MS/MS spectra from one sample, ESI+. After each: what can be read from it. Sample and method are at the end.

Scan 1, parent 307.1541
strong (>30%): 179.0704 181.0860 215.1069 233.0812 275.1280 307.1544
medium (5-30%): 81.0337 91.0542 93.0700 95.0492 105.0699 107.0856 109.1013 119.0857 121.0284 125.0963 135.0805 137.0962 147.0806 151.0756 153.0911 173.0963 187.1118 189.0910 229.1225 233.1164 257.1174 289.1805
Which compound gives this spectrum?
C17H23O5+; most likely C17H22O5 as [M+H]+. No structure assigned. (p = 0.92). Retention time: 9.2 min.
Assigned peaks: 307.1544 = precursor; 275.1280 = C16H19O4+ (loss of CH4O); 257.1174 = C16H17O3+ (loss of CH6O2); 233.0812 = C13H13O4+ (loss of C4H10O); 229.1225 = C15H17O2+ (loss of C2H6O3); 215.1069 = C14H15O2+ (loss of C3H8O3); 189.0910 = C12H13O2+ (loss of C5H10O3); 187.1118 = C13H15O+ (loss of C4H8O4); 181.0860 = C10H13O3+ (loss of C7H10O2); 179.0704 = C10H11O3+ (loss of C7H12O2); 173.0963 = C12H13O+ (loss of C5H10O4); 153.0911 = C9H13O2+ (loss of C8H10O3); 151.0756 = C9H11O2+ (loss of C8H12O3); 147.0806 = C10H11O+ (loss of C7H12O4); 137.0962 = C9H13O+ (loss of C8H10O4); 135.0805 = C9H11O+ (loss of C8H12O4); 125.0963 = C8H13O+ (loss of C9H10O4); 121.0284 = C7H5O2+ (loss of C10H18O3); 119.0857 = C9H11+ (loss of C8H12O5); 109.1013 = C8H13+ (loss of C9H10O5); 107.0856 = C8H11+; 105.0699 = C8H9+; 95.0492 = C6H7O+; 93.0700 = C7H9+; 91.0542 = C7H7+; 81.0337 = C5H5O+

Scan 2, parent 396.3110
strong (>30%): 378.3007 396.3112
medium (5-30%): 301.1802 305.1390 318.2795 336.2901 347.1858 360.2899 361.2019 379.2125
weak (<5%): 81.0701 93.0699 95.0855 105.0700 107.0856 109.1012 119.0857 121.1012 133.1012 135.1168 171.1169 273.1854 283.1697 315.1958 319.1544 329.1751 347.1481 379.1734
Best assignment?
The ion is C23H42NO4+. (p = 1.00). Retention time: 9.2 min.
Assigned peaks: 396.3112 = precursor; 378.3007 = C23H40NO3+ (loss of H2O); 360.2899 = C23H38NO2+ (loss of 2 H2O); 336.2901 = C21H38NO2+ (loss of C2H4O2); 318.2795 = C21H36NO+ (loss of C2H6O3); 171.1169 = C13H15+; 135.1168 = C10H15+; 133.1012 = C10H13+; 121.1012 = C9H13+; 119.0857 = C9H11+; 109.1012 = C8H13+; 107.0856 = C8H11+; 105.0700 = C8H9+; 95.0855 = C7H11+; 93.0699 = C7H9+; 81.0701 = C6H9+

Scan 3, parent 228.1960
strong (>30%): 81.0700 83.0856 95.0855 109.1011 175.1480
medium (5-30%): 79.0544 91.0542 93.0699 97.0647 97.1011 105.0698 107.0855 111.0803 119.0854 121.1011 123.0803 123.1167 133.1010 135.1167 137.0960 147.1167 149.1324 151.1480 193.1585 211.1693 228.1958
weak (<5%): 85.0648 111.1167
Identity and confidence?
The ion is C13H26NO2+. Class: Fatty Acyls. (p = 1.00). Retention time: 9.2 min.
Assigned peaks: 228.1958 = precursor; 211.1693 = C13H23O2+ (loss of NH3); 193.1585 = C13H21O+ (loss of H2O + NH3); 175.1480 = C13H19+ (loss of 2 H2O + NH3); 151.1480 = C11H19+ (loss of C2H7NO2); 149.1324 = C11H17+ (loss of C2H9NO2); 147.1167 = C11H15+ (loss of C2H11NO2); 135.1167 = C10H15+ (loss of C3H11NO2); 133.1010 = C10H13+ (loss of C3H13NO2); 123.1167 = C9H15+ (loss of C4H11NO2); 123.0803 = C8H11O+ (loss of C5H15NO); 121.1011 = C9H13+ (loss of C4H13NO2); 119.0854 = C9H11+ (loss of C4H15NO2); 111.1167 = C8H15+ (loss of C5H11NO2); 111.0803 = C7H11O+ (loss of C6H15NO); 109.1011 = C8H13+ (loss of C5H13NO2); 107.0855 = C8H11+ (loss of C5H15NO2); 105.0698 = C8H9+ (loss of C5H17NO2); 97.1011 = C7H13+ (loss of C6H13NO2); 97.0647 = C6H9O+ (loss of C7H17NO); 95.0855 = C7H11+ (loss of C6H15NO2); 93.0699 = C7H9+ (loss of C6H17NO2); 91.0542 = C7H7+ (loss of C6H19NO2); 85.0648 = C5H9O+ (loss of C8H17NO); 83.0856 = C6H11+ (loss of C7H15NO2); 81.0700 = C6H9+ (loss of C7H17NO2); 79.0544 = C6H7+ (loss of C7H19NO2)

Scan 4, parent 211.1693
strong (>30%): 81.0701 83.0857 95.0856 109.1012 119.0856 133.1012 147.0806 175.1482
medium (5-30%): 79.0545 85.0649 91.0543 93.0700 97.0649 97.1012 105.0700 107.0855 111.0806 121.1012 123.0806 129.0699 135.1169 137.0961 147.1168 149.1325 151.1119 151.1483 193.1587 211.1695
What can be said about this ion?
The ion is C13H23O2+. (p = 1.00). Retention time: 9.2 min.
Assigned peaks: 211.1695 = precursor; 193.1587 = C13H21O+ (loss of H2O); 175.1482 = C13H19+ (loss of 2 H2O); 151.1483 = C11H19+ (loss of C2H4O2); 151.1119 = C10H15O+ (loss of C3H8O); 149.1325 = C11H17+ (loss of C2H6O2); 147.1168 = C11H15+ (loss of C2H8O2); 137.0961 = C9H13O+ (loss of C4H10O); 135.1169 = C10H15+ (loss of C3H8O2); 133.1012 = C10H13+ (loss of C3H10O2); 123.0806 = C8H11O+ (loss of C5H12O); 121.1012 = C9H13+ (loss of C4H10O2); 111.0806 = C7H11O+ (loss of C6H12O); 109.1012 = C8H13+ (loss of C5H10O2); 107.0855 = C8H11+ (loss of C5H12O2); 105.0700 = C8H9+ (loss of C5H14O2); 97.1012 = C7H13+ (loss of C6H10O2); 97.0649 = C6H9O+ (loss of C7H14O); 95.0856 = C7H11+ (loss of C6H12O2); 93.0700 = C7H9+ (loss of C6H14O2); 91.0543 = C7H7+ (loss of C6H16O2); 85.0649 = C5H9O+ (loss of C8H14O); 83.0857 = C6H11+ (loss of C7H12O2); 81.0701 = C6H9+ (loss of C7H14O2); 79.0545 = C6H7+ (loss of C7H16O2)

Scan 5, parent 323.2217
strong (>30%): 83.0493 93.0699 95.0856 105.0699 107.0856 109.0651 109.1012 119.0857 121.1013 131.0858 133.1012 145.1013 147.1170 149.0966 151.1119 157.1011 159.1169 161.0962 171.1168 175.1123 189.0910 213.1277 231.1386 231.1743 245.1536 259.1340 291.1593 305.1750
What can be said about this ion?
Best ion formula, uncertain: C19H31O4+. (p = 0.82). Retention time: 9.2 min.
Assigned peaks: 245.1536 = C16H21O2+ (loss of C3H10O2); 231.1743 = C16H23O+ (loss of C3H8O3); 175.1123 = C12H15O+ (loss of C7H16O3); 171.1168 = C13H15+ (loss of C6H16O4); 161.0962 = C11H13O+ (loss of C8H18O3); 159.1169 = C12H15+ (loss of C7H16O4); 157.1011 = C12H13+ (loss of C7H18O4); 151.1119 = C10H15O+ (loss of C9H16O3); 149.0966 = C10H13O+ (loss of C9H18O3); 147.1170 = C11H15+ (loss of C8H16O4); 145.1013 = C11H13+ (loss of C8H18O4); 133.1012 = C10H13+ (loss of C9H18O4); 131.0858 = C10H11+ (loss of C9H20O4); 121.1013 = C9H13+; 119.0857 = C9H11+; 109.1012 = C8H13+; 109.0651 = C7H9O+; 107.0856 = C8H11+; 105.0699 = C8H9+; 95.0856 = C7H11+; 93.0699 = C7H9+; 83.0493 = C5H7O+

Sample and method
Source given for the study: Ocean Environmental Samples
Acquired on: Q Exactive
Sample: method: Q Exactive
Study: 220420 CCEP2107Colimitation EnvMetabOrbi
Keywords: Ocean
